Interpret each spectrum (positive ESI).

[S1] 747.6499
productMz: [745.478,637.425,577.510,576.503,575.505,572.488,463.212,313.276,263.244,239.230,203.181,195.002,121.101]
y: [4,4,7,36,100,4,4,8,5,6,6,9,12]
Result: Likely formula C47H86O6 ([M+H]+, ion C47H87O6+). Class: Glycerolipids. RT 14.3 min.
Peak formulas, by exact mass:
575.505 = C37H67O4+
313.276 = C19H37O3+
203.181 = C15H23+
121.101 = C9H13+

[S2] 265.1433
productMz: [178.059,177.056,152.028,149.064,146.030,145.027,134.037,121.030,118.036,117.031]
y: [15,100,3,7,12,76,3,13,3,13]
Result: Likely formula C15H20O4 ([M+H]+, ion C15H21O4+). RT 1.1 min.
Peak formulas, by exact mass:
177.056 = C10H9O3+ (loss of C5H12O)
145.027 = C9H5O2+
121.030 = C7H5O2+
Possible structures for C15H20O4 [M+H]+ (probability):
COc1cc(C=CC(=O)OCCC(C)C)ccc1O 7%
pentyl 3-(4-hydroxy-3-methoxyphenyl)prop-2-enoate, CCCCCOC(=O)C=Cc1ccc(O)c(OC)c1 4%
CCC(C)COC(=O)C=Cc1ccc(O)c(OC)c1 4%
not listed 85%

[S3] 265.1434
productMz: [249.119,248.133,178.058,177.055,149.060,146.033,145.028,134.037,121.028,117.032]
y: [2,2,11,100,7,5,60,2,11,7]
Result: Likely formula C15H20O4 ([M+H]+, ion C15H21O4+). Class: Cinnamic acids and derivatives. RT 1.2 min.
Peak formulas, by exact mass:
177.055 = C10H9O3+ (loss of C5H12O)
149.060 = C9H9O2+
145.028 = C9H5O2+
121.028 = C7H5O2+
117.032 = C8H5O+
Possible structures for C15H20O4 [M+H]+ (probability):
COc1cc(C=CC(=O)OCCC(C)C)ccc1O 7%
pentyl 3-(4-hydroxy-3-methoxyphenyl)prop-2-enoate, CCCCCOC(=O)C=Cc1ccc(O)c(OC)c1 4%
CCC(C)COC(=O)C=Cc1ccc(O)c(OC)c1 4%
not listed 85%

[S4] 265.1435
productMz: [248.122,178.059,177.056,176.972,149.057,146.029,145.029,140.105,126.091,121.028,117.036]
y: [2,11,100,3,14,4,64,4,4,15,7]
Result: Likely formula C15H20O4 ([M+H]+, ion C15H21O4+). Class: Cinnamic acids and derivatives. RT 1.1 min.
Peak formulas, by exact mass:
177.056 = C10H9O3+ (loss of C5H12O)
145.029 = C9H5O2+
121.028 = C7H5O2+
Possible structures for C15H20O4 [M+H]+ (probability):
COc1cc(C=CC(=O)OCCC(C)C)ccc1O 7%
pentyl 3-(4-hydroxy-3-methoxyphenyl)prop-2-enoate, CCCCCOC(=O)C=Cc1ccc(O)c(OC)c1 4%
CCC(C)COC(=O)C=Cc1ccc(O)c(OC)c1 4%
not listed 85%

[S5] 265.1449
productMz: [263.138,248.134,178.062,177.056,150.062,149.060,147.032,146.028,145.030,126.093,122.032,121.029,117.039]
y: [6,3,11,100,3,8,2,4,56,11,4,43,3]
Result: Likely formula C15H20O4 ([M+H]+, ion C15H21O4+). Class: Cinnamic acids and derivatives. RT 1.4 min.
Peak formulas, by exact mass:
177.056 = C10H9O3+ (loss of C5H12O)
149.060 = C9H9O2+
145.030 = C9H5O2+
121.029 = C7H5O2+
Possible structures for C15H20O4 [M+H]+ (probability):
COc1cc(C=CC(=O)OCCC(C)C)ccc1O 7%
pentyl 3-(4-hydroxy-3-methoxyphenyl)prop-2-enoate, CCCCCOC(=O)C=Cc1ccc(O)c(OC)c1 4%
CCC(C)COC(=O)C=Cc1ccc(O)c(OC)c1 4%
not listed 85%

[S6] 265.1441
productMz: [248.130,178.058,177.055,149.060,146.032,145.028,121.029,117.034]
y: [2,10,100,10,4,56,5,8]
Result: Likely formula C15H20O4 ([M+H]+, ion C15H21O4+). Class: Cinnamic acids and derivatives. RT 1.3 min.
Peak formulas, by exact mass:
177.055 = C10H9O3+ (loss of C5H12O)
149.060 = C9H9O2+
145.028 = C9H5O2+
121.029 = C7H5O2+
117.034 = C8H5O+
Possible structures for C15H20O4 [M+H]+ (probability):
CCC(C)COC(=O)C=Cc1ccc(O)c(OC)c1 9%
COc1cc(C=CC(=O)OCCC(C)C)ccc1O 6%
pentyl 3-(4-hydroxy-3-methoxyphenyl)prop-2-enoate, CCCCCOC(=O)C=Cc1ccc(O)c(OC)c1 3%
not listed 82%

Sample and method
Listed for the study as a whole: Solanum lycopersicum, Capsicum annuum, Solanum umbelliferum
MS platform: micrOTOF-Q II
Material: stem
Extract: ethyl acetate:methanol:water 2:2:1
Dataset: 3D Nightshades MTQ
